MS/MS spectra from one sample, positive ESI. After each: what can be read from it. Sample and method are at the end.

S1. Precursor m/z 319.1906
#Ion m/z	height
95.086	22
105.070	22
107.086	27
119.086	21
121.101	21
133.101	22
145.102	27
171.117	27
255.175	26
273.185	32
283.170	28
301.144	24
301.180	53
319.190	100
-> Ion formula C19H27O4+; adduct and structure open. (p = 1.00). RT = 8.2 min.
Peak assignments: m/z 319.190 C19H27O4+ (precursor); m/z 301.180 C19H25O3+ (H2O lost); m/z 283.170 C19H23O2+ (2 H2O lost); m/z 273.185 C18H25O2+ (CH2O2 lost); m/z 255.175 C18H23O+ (CH2O2 + H2O lost); m/z 171.117 C13H15+ (C6H12O4 lost); m/z 119.086 C9H11+; m/z 107.086 C8H11+; m/z 105.070 C8H9+; m/z 95.086 C7H11+

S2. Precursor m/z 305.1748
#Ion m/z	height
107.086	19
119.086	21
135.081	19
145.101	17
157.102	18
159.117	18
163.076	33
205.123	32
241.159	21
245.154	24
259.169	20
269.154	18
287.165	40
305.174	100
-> Ion formula C18H25O4+; adduct and structure open. (p = 1.00). RT = 8.0 min.
Peak assignments: m/z 305.174 C18H25O4+ (precursor); m/z 287.165 C18H23O3+ (H2O lost); m/z 269.154 C18H21O2+ (2 H2O lost); m/z 259.169 C17H23O2+ (CH2O2 lost); m/z 245.154 C16H21O2+ (C2H4O2 lost); m/z 241.159 C17H21O+ (CH2O2 + H2O lost); m/z 205.123 C13H17O2+ (C5H8O2 lost); m/z 163.076 C10H11O2+ (C8H14O2 lost); m/z 159.117 C12H15+ (C6H10O4 lost); m/z 157.102 C12H13+ (C6H12O4 lost); m/z 135.081 C9H11O+ (C9H14O3 lost); m/z 119.086 C9H11+ (C9H14O4 lost); m/z 107.086 C8H11+ (C10H14O4 lost)

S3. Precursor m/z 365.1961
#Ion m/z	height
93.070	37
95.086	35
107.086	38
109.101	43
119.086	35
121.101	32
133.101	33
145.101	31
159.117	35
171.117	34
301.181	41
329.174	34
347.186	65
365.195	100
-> Ion C20H29O6+, likely [M+H]+ of C20H28O6; structure open. (p = 0.83). RT = 8.2 min.
Peak assignments: m/z 365.195 C20H29O6+ (precursor); m/z 347.186 C20H27O5+ (H2O lost); m/z 329.174 C20H25O4+ (2 H2O lost); m/z 301.181 C19H25O3+ (CH2O2 + H2O lost); m/z 171.117 C13H15+ (C7H14O6 lost); m/z 159.117 C12H15+; m/z 119.086 C9H11+; m/z 109.101 C8H13+; m/z 107.086 C8H11+; m/z 95.086 C7H11+; m/z 93.070 C7H9+

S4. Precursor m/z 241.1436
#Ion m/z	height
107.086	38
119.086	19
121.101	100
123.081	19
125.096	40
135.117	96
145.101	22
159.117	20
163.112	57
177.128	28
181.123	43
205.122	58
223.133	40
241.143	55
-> Ion C13H21O4+, likely [M+H]+ of C13H20O4; structure open. (p = 0.96). RT = 8.1 min.
Peak assignments: m/z 241.143 C13H21O4+ (precursor); m/z 223.133 C13H19O3+ (H2O lost); m/z 205.122 C13H17O2+ (2 H2O lost); m/z 181.123 C11H17O2+ (C2H4O2 lost); m/z 177.128 C12H17O+ (CH2O2 + H2O lost); m/z 163.112 C11H15O+ (C2H6O3 lost); m/z 159.117 C12H15+ (CH6O4 lost); m/z 135.117 C10H15+ (C3H6O4 lost); m/z 125.096 C8H13O+ (C5H8O3 lost); m/z 123.081 C8H11O+ (C5H10O3 lost); m/z 119.086 C9H11+ (C4H10O4 lost); m/z 107.086 C8H11+ (C5H10O4 lost)

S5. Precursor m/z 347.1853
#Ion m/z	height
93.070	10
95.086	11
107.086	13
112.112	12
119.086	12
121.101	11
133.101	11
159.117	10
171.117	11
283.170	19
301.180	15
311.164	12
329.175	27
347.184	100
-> Ion formula C20H27O5+; adduct and structure open. (p = 1.00). RT = 7.9 min.
Peak assignments: m/z 347.184 C20H27O5+ (precursor); m/z 329.175 C20H25O4+ (H2O lost); m/z 311.164 C20H23O3+ (2 H2O lost); m/z 301.180 C19H25O3+ (CH2O2 lost); m/z 283.170 C19H23O2+ (CH2O2 + H2O lost); m/z 171.117 C13H15+ (C7H12O5 lost); m/z 159.117 C12H15+ (C8H12O5 lost); m/z 119.086 C9H11+; m/z 107.086 C8H11+; m/z 95.086 C7H11+; m/z 93.070 C7H9+

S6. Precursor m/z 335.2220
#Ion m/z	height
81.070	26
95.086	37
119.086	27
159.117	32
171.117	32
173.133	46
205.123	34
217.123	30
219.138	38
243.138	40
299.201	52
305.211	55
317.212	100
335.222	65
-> Ion C20H31O4+, likely [M+H]+ of C20H30O4; structure open. (p = 0.83). RT = 8.1 min.
Peak assignments: m/z 335.222 C20H31O4+ (precursor); m/z 317.212 C20H29O3+ (H2O lost); m/z 305.211 C19H29O3+ (CH2O lost); m/z 299.201 C20H27O2+ (2 H2O lost); m/z 219.138 C14H19O2+ (C6H12O2 lost); m/z 217.123 C14H17O2+ (C6H14O2 lost); m/z 205.123 C13H17O2+ (C7H14O2 lost); m/z 173.133 C13H17+ (C7H14O4 lost); m/z 171.117 C13H15+ (C7H16O4 lost); m/z 159.117 C12H15+ (C8H16O4 lost); m/z 119.086 C9H11+; m/z 95.086 C7H11+; m/z 81.070 C6H9+

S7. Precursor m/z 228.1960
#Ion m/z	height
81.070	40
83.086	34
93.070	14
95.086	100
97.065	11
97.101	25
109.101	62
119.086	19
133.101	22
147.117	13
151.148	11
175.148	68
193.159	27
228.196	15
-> Ion formula C13H26NO2+; adduct and structure open. (p = 1.00). RT = 8.1 min.
Peak assignments: m/z 228.196 C13H26NO2+ (precursor); m/z 193.159 C13H21O+ (H2O + NH3 lost); m/z 175.148 C13H19+ (2 H2O + NH3 lost); m/z 151.148 C11H19+ (C2H7NO2 lost); m/z 147.117 C11H15+ (C2H11NO2 lost); m/z 119.086 C9H11+ (C4H15NO2 lost); m/z 109.101 C8H13+ (C5H13NO2 lost); m/z 97.101 C7H13+ (C6H13NO2 lost); m/z 97.065 C6H9O+ (C7H17NO lost); m/z 95.086 C7H11+ (C6H15NO2 lost); m/z 93.070 C7H9+ (C6H17NO2 lost); m/z 83.086 C6H11+ (C7H15NO2 lost); m/z 81.070 C6H9+ (C7H17NO2 lost)

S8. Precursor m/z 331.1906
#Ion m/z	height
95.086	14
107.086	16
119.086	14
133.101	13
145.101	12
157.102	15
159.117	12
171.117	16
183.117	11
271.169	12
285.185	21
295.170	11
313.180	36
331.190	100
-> Ion formula C20H27O4+; adduct and structure open. (p = 1.00). RT = 8.1 min.
Peak assignments: m/z 331.190 C20H27O4+ (precursor); m/z 313.180 C20H25O3+ (H2O lost); m/z 295.170 C20H23O2+ (2 H2O lost); m/z 285.185 C19H25O2+ (CH2O2 lost); m/z 271.169 C18H23O2+ (C2H4O2 lost); m/z 183.117 C14H15+ (C6H12O4 lost); m/z 171.117 C13H15+ (C7H12O4 lost); m/z 159.117 C12H15+ (C8H12O4 lost); m/z 157.102 C12H13+ (C8H14O4 lost); m/z 119.086 C9H11+; m/z 107.086 C8H11+; m/z 95.086 C7H11+

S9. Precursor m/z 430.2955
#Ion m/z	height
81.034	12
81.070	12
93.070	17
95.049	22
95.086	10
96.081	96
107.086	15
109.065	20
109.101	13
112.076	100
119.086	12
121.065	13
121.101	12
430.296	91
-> Ion formula C26H40NO4+; adduct and structure open. (p = 1.00). RT = 8.2 min.
Peak assignments: m/z 430.296 C26H40NO4+ (precursor); m/z 121.065 C8H9O+; m/z 119.086 C9H11+; m/z 112.076 C6H10NO+; m/z 109.101 C8H13+; m/z 109.065 C7H9O+; m/z 107.086 C8H11+; m/z 96.081 C6H10N+; m/z 95.086 C7H11+; m/z 95.049 C6H7O+; m/z 93.070 C7H9+; m/z 81.070 C6H9+; m/z 81.034 C5H5O+

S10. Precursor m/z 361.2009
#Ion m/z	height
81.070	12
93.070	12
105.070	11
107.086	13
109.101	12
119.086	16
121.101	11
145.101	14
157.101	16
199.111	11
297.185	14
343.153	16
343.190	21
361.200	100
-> Ion formula C21H29O5+; adduct and structure open. (p = 1.00). RT = 8.1 min.
Peak assignments: m/z 361.200 C21H29O5+ (precursor); m/z 343.190 C21H27O4+ (H2O lost); m/z 297.185 C20H25O2+ (CH2O2 + H2O lost); m/z 199.111 C14H15O+ (C7H14O4 lost); m/z 157.101 C12H13+; m/z 119.086 C9H11+; m/z 109.101 C8H13+; m/z 107.086 C8H11+; m/z 105.070 C8H9+; m/z 93.070 C7H9+; m/z 81.070 C6H9+

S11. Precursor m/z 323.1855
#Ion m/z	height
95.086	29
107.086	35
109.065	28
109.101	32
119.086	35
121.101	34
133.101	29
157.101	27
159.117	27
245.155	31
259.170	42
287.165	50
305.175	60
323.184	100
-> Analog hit: Verrucarol | CC1=CC2OC3CC(O)C(C)(C2(CO)CC1)C31CO1 | [M+H]+ | delta +56.0262 | +C3H4O. Likely C18H26O5, observed as [M+H]+. Treat the relationship as a lead only. RT = 7.9 min.
Peak assignments: m/z 323.184 C18H27O5+ (precursor); m/z 305.175 C18H25O4+ (H2O lost); m/z 287.165 C18H23O3+ (2 H2O lost); m/z 259.170 C17H23O2+ (CH2O2 + H2O lost); m/z 245.155 C16H21O2+ (C2H6O3 lost); m/z 159.117 C12H15+ (C6H12O5 lost); m/z 157.101 C12H13+ (C6H14O5 lost); m/z 119.086 C9H11+; m/z 109.101 C8H13+; m/z 109.065 C7H9O+; m/z 107.086 C8H11+; m/z 95.086 C7H11+

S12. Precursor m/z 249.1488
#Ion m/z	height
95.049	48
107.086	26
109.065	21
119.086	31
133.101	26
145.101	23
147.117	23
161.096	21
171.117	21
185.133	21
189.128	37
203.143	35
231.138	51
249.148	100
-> Ion C15H21O3+, likely [M+H]+ of C15H20O3; structure open. Likely class: Prenol lipids. (p = 0.81). RT = 7.9 min.
Peak assignments: m/z 249.148 C15H21O3+ (precursor); m/z 231.138 C15H19O2+ (H2O lost); m/z 203.143 C14H19O+ (CH2O2 lost); m/z 189.128 C13H17O+ (C2H4O2 lost); m/z 185.133 C14H17+ (CH2O2 + H2O lost); m/z 171.117 C13H15+ (C2H6O3 lost); m/z 161.096 C11H13O+ (C4H8O2 lost); m/z 147.117 C11H15+ (C4H6O3 lost); m/z 119.086 C9H11+ (C6H10O3 lost); m/z 109.065 C7H9O+ (C8H12O2 lost); m/z 107.086 C8H11+ (C7H10O3 lost); m/z 95.049 C6H7O+ (C9H14O2 lost)

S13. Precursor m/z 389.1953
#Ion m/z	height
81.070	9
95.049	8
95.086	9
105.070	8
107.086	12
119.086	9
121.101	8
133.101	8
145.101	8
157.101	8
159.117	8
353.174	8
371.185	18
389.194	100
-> Best ion formula, uncertain: C22H29O6+. (p = 0.71). RT = 8.1 min.
Peak assignments: m/z 389.194 C22H29O6+ (precursor); m/z 371.185 C22H27O5+ (H2O lost); m/z 353.174 C22H25O4+ (2 H2O lost); m/z 159.117 C12H15+; m/z 157.101 C12H13+; m/z 119.086 C9H11+; m/z 107.086 C8H11+; m/z 105.070 C8H9+; m/z 95.086 C7H11+; m/z 95.049 C6H7O+; m/z 81.070 C6H9+

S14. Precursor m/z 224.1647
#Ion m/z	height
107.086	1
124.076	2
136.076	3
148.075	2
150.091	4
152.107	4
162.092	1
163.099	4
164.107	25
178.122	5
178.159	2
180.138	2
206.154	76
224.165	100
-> Ion C13H22NO2+, likely [M+H]+ of C13H21NO2; structure open. (p = 0.86). RT = 8.1 min.
Peak assignments: m/z 224.165 C13H22NO2+ (precursor); m/z 206.154 C13H20NO+ (H2O lost); m/z 178.122 C11H16NO+ (C2H6O lost); m/z 164.107 C10H14NO+ (C3H8O lost); m/z 152.107 C9H14NO+ (C4H8O lost); m/z 150.091 C9H12NO+ (C4H10O lost)

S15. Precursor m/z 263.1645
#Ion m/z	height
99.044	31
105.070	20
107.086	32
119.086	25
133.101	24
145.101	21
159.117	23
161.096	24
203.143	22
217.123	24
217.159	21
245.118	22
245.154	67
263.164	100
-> Ion formula C16H23O3+; adduct and structure open. (p = 1.00). RT = 8.0 min.
Peak assignments: m/z 263.164 C16H23O3+ (precursor); m/z 245.154 C16H21O2+ (H2O lost); m/z 217.159 C15H21O+ (CH2O2 lost); m/z 217.123 C14H17O2+ (C2H6O lost); m/z 203.143 C14H19O+ (C2H4O2 lost); m/z 161.096 C11H13O+ (C5H10O2 lost); m/z 159.117 C12H15+ (C4H8O3 lost); m/z 119.086 C9H11+ (C7H12O3 lost); m/z 107.086 C8H11+ (C8H12O3 lost); m/z 105.070 C8H9+ (C8H14O3 lost); m/z 99.044 C5H7O2+ (C11H16O lost)

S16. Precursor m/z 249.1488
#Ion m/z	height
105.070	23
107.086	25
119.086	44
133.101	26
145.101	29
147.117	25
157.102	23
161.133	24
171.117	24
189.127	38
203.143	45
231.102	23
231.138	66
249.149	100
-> Ion C15H21O3+, likely [M+H]+ of C15H20O3; structure open. Likely class: Prenol lipids. (p = 0.81). RT = 8.0 min.
Peak assignments: m/z 249.149 C15H21O3+ (precursor); m/z 231.138 C15H19O2+ (H2O lost); m/z 203.143 C14H19O+ (CH2O2 lost); m/z 189.127 C13H17O+ (C2H4O2 lost); m/z 171.117 C13H15+ (C2H6O3 lost); m/z 161.133 C12H17+ (C3H4O3 lost); m/z 157.102 C12H13+ (C3H8O3 lost); m/z 147.117 C11H15+ (C4H6O3 lost); m/z 119.086 C9H11+ (C6H10O3 lost); m/z 107.086 C8H11+ (C7H10O3 lost); m/z 105.070 C8H9+ (C7H12O3 lost)

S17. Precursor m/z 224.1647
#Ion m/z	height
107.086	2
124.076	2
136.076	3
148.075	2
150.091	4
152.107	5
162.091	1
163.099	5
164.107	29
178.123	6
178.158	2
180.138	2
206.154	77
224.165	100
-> Ion formula C13H22NO2+; adduct and structure open. (p = 1.00). RT = 8.0 min.
Peak assignments: m/z 224.165 C13H22NO2+ (precursor); m/z 206.154 C13H20NO+ (H2O lost); m/z 178.123 C11H16NO+ (C2H6O lost); m/z 164.107 C10H14NO+ (C3H8O lost); m/z 152.107 C9H14NO+ (C4H8O lost); m/z 150.091 C9H12NO+ (C4H10O lost)

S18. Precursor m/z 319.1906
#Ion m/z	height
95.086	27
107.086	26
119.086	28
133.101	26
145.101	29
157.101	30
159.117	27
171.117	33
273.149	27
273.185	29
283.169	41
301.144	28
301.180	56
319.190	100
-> Ion formula C19H27O4+; adduct and structure open. (p = 1.00). RT = 7.9 min.
Peak assignments: m/z 319.190 C19H27O4+ (precursor); m/z 301.180 C19H25O3+ (H2O lost); m/z 283.169 C19H23O2+ (2 H2O lost); m/z 273.185 C18H25O2+ (CH2O2 lost); m/z 273.149 C17H21O3+ (C2H6O lost); m/z 171.117 C13H15+ (C6H12O4 lost); m/z 159.117 C12H15+ (C7H12O4 lost); m/z 157.101 C12H13+ (C7H14O4 lost); m/z 119.086 C9H11+; m/z 107.086 C8H11+; m/z 95.086 C7H11+

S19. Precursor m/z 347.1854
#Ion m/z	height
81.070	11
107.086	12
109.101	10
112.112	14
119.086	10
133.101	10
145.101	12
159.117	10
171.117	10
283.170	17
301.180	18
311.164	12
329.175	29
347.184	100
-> Ion formula C20H27O5+; adduct and structure open. (p = 0.99). RT = 8.0 min.
Peak assignments: m/z 347.184 C20H27O5+ (precursor); m/z 329.175 C20H25O4+ (H2O lost); m/z 311.164 C20H23O3+ (2 H2O lost); m/z 301.180 C19H25O3+ (CH2O2 lost); m/z 283.170 C19H23O2+ (CH2O2 + H2O lost); m/z 171.117 C13H15+ (C7H12O5 lost); m/z 159.117 C12H15+ (C8H12O5 lost); m/z 119.086 C9H11+; m/z 109.101 C8H13+; m/z 107.086 C8H11+; m/z 81.070 C6H9+

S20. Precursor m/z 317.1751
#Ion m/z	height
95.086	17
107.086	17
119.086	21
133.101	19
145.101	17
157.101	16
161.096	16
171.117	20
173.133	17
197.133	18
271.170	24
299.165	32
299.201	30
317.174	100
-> Ion formula C19H25O4+; adduct and structure open. (p = 1.00). RT = 8.1 min.
Peak assignments: m/z 317.174 C19H25O4+ (precursor); m/z 299.165 C19H23O3+ (H2O lost); m/z 271.170 C18H23O2+ (CH2O2 lost); m/z 197.133 C15H17+ (C4H8O4 lost); m/z 173.133 C13H17+ (C6H8O4 lost); m/z 171.117 C13H15+ (C6H10O4 lost); m/z 161.096 C11H13O+ (C8H12O3 lost); m/z 157.101 C12H13+ (C7H12O4 lost); m/z 119.086 C9H11+ (C10H14O4 lost); m/z 107.086 C8H11+; m/z 95.086 C7H11+

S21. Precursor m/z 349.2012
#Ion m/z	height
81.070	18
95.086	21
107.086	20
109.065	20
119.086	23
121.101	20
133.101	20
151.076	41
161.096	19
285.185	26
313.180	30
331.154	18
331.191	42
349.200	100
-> Ion formula C20H29O5+; adduct and structure open. (p = 1.00). RT = 8.1 min.
Peak assignments: m/z 349.200 C20H29O5+ (precursor); m/z 331.191 C20H27O4+ (H2O lost); m/z 313.180 C20H25O3+ (2 H2O lost); m/z 285.185 C19H25O2+ (CH2O2 + H2O lost); m/z 161.096 C11H13O+ (C9H16O4 lost); m/z 151.076 C9H11O2+ (C11H18O3 lost); m/z 119.086 C9H11+; m/z 109.065 C7H9O+; m/z 107.086 C8H11+; m/z 95.086 C7H11+; m/z 81.070 C6H9+

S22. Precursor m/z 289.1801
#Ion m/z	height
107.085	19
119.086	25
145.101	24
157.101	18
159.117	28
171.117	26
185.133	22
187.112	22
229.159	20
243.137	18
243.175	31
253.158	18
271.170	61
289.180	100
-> Ion formula C18H25O3+; adduct and structure open. (p = 0.99). RT = 8.1 min.
Peak assignments: m/z 289.180 C18H25O3+ (precursor); m/z 271.170 C18H23O2+ (H2O lost); m/z 253.158 C18H21O+ (2 H2O lost); m/z 243.175 C17H23O+ (CH2O2 lost); m/z 243.137 C16H19O2+ (C2H6O lost); m/z 229.159 C16H21O+ (C2H4O2 lost); m/z 187.112 C13H15O+ (C5H10O2 lost); m/z 185.133 C14H17+ (C4H8O3 lost); m/z 171.117 C13H15+ (C5H10O3 lost); m/z 159.117 C12H15+ (C6H10O3 lost); m/z 157.101 C12H13+ (C6H12O3 lost); m/z 119.086 C9H11+ (C9H14O3 lost); m/z 107.085 C8H11+ (C10H14O3 lost)

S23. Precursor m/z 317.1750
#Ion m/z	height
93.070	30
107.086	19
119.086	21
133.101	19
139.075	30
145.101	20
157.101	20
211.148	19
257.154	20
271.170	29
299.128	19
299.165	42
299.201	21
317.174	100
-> Ion formula C19H25O4+; adduct and structure open. (p = 1.00). RT = 7.9 min.
Peak assignments: m/z 317.174 C19H25O4+ (precursor); m/z 299.165 C19H23O3+ (H2O lost); m/z 271.170 C18H23O2+ (CH2O2 lost); m/z 257.154 C17H21O2+ (C2H4O2 lost); m/z 211.148 C16H19+ (C3H6O4 lost); m/z 157.101 C12H13+ (C7H12O4 lost); m/z 139.075 C8H11O2+ (C11H14O2 lost); m/z 119.086 C9H11+ (C10H14O4 lost); m/z 107.086 C8H11+; m/z 93.070 C7H9+

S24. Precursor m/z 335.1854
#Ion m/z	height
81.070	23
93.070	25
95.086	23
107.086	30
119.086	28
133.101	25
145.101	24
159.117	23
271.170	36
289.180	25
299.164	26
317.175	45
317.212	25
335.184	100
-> Ion formula C19H27O5+; adduct and structure open. (p = 1.00). RT = 7.9 min.
Peak assignments: m/z 335.184 C19H27O5+ (precursor); m/z 317.175 C19H25O4+ (H2O lost); m/z 299.164 C19H23O3+ (2 H2O lost); m/z 289.180 C18H25O3+ (CH2O2 lost); m/z 271.170 C18H23O2+ (CH2O2 + H2O lost); m/z 159.117 C12H15+ (C7H12O5 lost); m/z 119.086 C9H11+; m/z 107.086 C8H11+; m/z 95.086 C7H11+; m/z 93.070 C7H9+; m/z 81.070 C6H9+

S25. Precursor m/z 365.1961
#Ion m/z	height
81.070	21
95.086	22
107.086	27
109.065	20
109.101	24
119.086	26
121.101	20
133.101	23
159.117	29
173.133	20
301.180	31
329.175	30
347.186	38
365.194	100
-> Ion C20H29O6+, likely [M+H]+ of C20H28O6; structure open. (p = 0.95). RT = 8.0 min.
Peak assignments: m/z 365.194 C20H29O6+ (precursor); m/z 347.186 C20H27O5+ (H2O lost); m/z 329.175 C20H25O4+ (2 H2O lost); m/z 301.180 C19H25O3+ (CH2O2 + H2O lost); m/z 173.133 C13H17+ (C7H12O6 lost); m/z 159.117 C12H15+; m/z 119.086 C9H11+; m/z 109.101 C8H13+; m/z 109.065 C7H9O+; m/z 107.086 C8H11+; m/z 95.086 C7H11+; m/z 81.070 C6H9+

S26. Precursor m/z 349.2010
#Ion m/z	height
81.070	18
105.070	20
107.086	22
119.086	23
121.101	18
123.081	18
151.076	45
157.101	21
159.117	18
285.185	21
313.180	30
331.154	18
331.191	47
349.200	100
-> Ion C20H29O5+, likely [M+H]+ of C20H28O5; structure open. (p = 0.89). RT = 8.0 min.
Peak assignments: m/z 349.200 C20H29O5+ (precursor); m/z 331.191 C20H27O4+ (H2O lost); m/z 313.180 C20H25O3+ (2 H2O lost); m/z 285.185 C19H25O2+ (CH2O2 + H2O lost); m/z 159.117 C12H15+ (C8H14O5 lost); m/z 157.101 C12H13+ (C8H16O5 lost); m/z 151.076 C9H11O2+ (C11H18O3 lost); m/z 123.081 C8H11O+; m/z 119.086 C9H11+; m/z 107.086 C8H11+; m/z 105.070 C8H9+; m/z 81.070 C6H9+

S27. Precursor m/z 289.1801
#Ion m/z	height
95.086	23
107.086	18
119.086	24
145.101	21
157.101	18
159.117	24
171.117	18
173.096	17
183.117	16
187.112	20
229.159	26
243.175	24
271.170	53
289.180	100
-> Ion formula C18H25O3+; adduct and structure open. (p = 0.99). RT = 8.0 min.
Peak assignments: m/z 289.180 C18H25O3+ (precursor); m/z 271.170 C18H23O2+ (H2O lost); m/z 243.175 C17H23O+ (CH2O2 lost); m/z 229.159 C16H21O+ (C2H4O2 lost); m/z 187.112 C13H15O+ (C5H10O2 lost); m/z 183.117 C14H15+ (C4H10O3 lost); m/z 173.096 C12H13O+ (C6H12O2 lost); m/z 171.117 C13H15+ (C5H10O3 lost); m/z 159.117 C12H15+ (C6H10O3 lost); m/z 157.101 C12H13+ (C6H12O3 lost); m/z 119.086 C9H11+ (C9H14O3 lost); m/z 107.086 C8H11+ (C10H14O3 lost); m/z 95.086 C7H11+ (C11H14O3 lost)

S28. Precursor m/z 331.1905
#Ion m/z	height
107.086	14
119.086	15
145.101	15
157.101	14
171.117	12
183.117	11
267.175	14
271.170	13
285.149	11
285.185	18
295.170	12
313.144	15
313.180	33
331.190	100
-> Ion formula C20H27O4+; adduct and structure open. (p = 1.00). RT = 8.0 min.
Peak assignments: m/z 331.190 C20H27O4+ (precursor); m/z 313.180 C20H25O3+ (H2O lost); m/z 295.170 C20H23O2+ (2 H2O lost); m/z 285.185 C19H25O2+ (CH2O2 lost); m/z 285.149 C18H21O3+ (C2H6O lost); m/z 271.170 C18H23O2+ (C2H4O2 lost); m/z 267.175 C19H23O+ (CH2O2 + H2O lost); m/z 183.117 C14H15+ (C6H12O4 lost); m/z 171.117 C13H15+ (C7H12O4 lost); m/z 157.101 C12H13+ (C8H14O4 lost); m/z 119.086 C9H11+; m/z 107.086 C8H11+

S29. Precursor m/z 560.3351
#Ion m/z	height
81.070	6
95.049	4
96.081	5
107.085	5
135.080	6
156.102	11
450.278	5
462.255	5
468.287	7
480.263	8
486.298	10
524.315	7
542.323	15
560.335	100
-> Formula C28H50NO8P ([M+H]+), rings plus double bonds: 5. No structure assigned. RT = 7.9 min.
Peak assignments: m/z 560.335 C28H51NO8P+ (precursor); m/z 542.323 C28H49NO7P+ (H2O lost); m/z 524.315 C28H47NO6P+ (2 H2O lost); m/z 486.298 C25H45NO6P+ (C3H6O2 lost); m/z 480.263 C26H41O6P+•; m/z 468.287 C25H43NO5P+ (C3H8O3 lost); m/z 450.278 C25H41NO4P+ (C3H10O4 lost); m/z 156.102 C8H14NO2+; m/z 135.080 C9H11O+; m/z 107.085 C8H11+; m/z 96.081 C6H10N+; m/z 95.049 C6H7O+; m/z 81.070 C6H9+

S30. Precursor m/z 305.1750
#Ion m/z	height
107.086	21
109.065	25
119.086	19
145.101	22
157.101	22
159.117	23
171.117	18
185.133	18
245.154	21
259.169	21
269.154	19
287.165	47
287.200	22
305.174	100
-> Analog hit: parthenolide | C=C1C(=O)OC2C1CCC(C)=CCCC1(C)OC21 | [M+H]+ | delta +56.0262 | +C3H4O. Formula C18H24O4, [M+H]+. The formula is firmer than the structure. RT = 8.1 min.
Peak assignments: m/z 305.174 C18H25O4+ (precursor); m/z 287.165 C18H23O3+ (H2O lost); m/z 269.154 C18H21O2+ (2 H2O lost); m/z 259.169 C17H23O2+ (CH2O2 lost); m/z 245.154 C16H21O2+ (C2H4O2 lost); m/z 185.133 C14H17+ (C4H8O4 lost); m/z 171.117 C13H15+ (C5H10O4 lost); m/z 159.117 C12H15+ (C6H10O4 lost); m/z 157.101 C12H13+ (C6H12O4 lost); m/z 119.086 C9H11+ (C9H14O4 lost); m/z 109.065 C7H9O+ (C11H16O3 lost); m/z 107.086 C8H11+ (C10H14O4 lost)

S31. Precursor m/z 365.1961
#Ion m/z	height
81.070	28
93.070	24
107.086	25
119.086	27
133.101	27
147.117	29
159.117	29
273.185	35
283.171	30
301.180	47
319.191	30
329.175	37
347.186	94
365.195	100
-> Ion formula C20H29O6+; adduct and structure open. (p = 1.00). RT = 8.1 min.
Peak assignments: m/z 365.195 C20H29O6+ (precursor); m/z 347.186 C20H27O5+ (H2O lost); m/z 329.175 C20H25O4+ (2 H2O lost); m/z 319.191 C19H27O4+ (CH2O2 lost); m/z 301.180 C19H25O3+ (CH2O2 + H2O lost); m/z 273.185 C18H25O2+ (C2H4O4 lost); m/z 159.117 C12H15+; m/z 147.117 C11H15+; m/z 119.086 C9H11+; m/z 107.086 C8H11+; m/z 93.070 C7H9+; m/z 81.070 C6H9+

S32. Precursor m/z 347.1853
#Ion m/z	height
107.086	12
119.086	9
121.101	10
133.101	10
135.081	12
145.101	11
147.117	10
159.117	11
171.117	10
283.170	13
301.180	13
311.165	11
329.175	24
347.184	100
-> Ion formula C20H27O5+; adduct and structure open. (p = 1.00). RT = 8.1 min.
Peak assignments: m/z 347.184 C20H27O5+ (precursor); m/z 329.175 C20H25O4+ (H2O lost); m/z 311.165 C20H23O3+ (2 H2O lost); m/z 301.180 C19H25O3+ (CH2O2 lost); m/z 283.170 C19H23O2+ (CH2O2 + H2O lost); m/z 171.117 C13H15+ (C7H12O5 lost); m/z 159.117 C12H15+ (C8H12O5 lost); m/z 147.117 C11H15+; m/z 135.081 C9H11O+; m/z 119.086 C9H11+; m/z 107.086 C8H11+

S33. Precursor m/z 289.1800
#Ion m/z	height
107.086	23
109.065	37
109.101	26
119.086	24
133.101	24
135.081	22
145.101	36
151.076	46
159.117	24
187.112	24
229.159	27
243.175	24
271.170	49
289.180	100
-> Ion formula C18H25O3+; adduct and structure open. (p = 1.00). RT = 7.9 min.
Peak assignments: m/z 289.180 C18H25O3+ (precursor); m/z 271.170 C18H23O2+ (H2O lost); m/z 243.175 C17H23O+ (CH2O2 lost); m/z 229.159 C16H21O+ (C2H4O2 lost); m/z 187.112 C13H15O+ (C5H10O2 lost); m/z 159.117 C12H15+ (C6H10O3 lost); m/z 151.076 C9H11O2+ (C9H14O lost); m/z 135.081 C9H11O+ (C9H14O2 lost); m/z 119.086 C9H11+ (C9H14O3 lost); m/z 109.101 C8H13+ (C10H12O3 lost); m/z 109.065 C7H9O+ (C11H16O2 lost); m/z 107.086 C8H11+ (C10H14O3 lost)

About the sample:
Source given for the study: environmental samples
MS platform: Q Exactive
Extract: solid phase extraction (PPL), methanol
Material: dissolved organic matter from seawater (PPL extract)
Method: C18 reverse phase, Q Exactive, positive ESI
Study: Lab ETNP 2017 and 2018
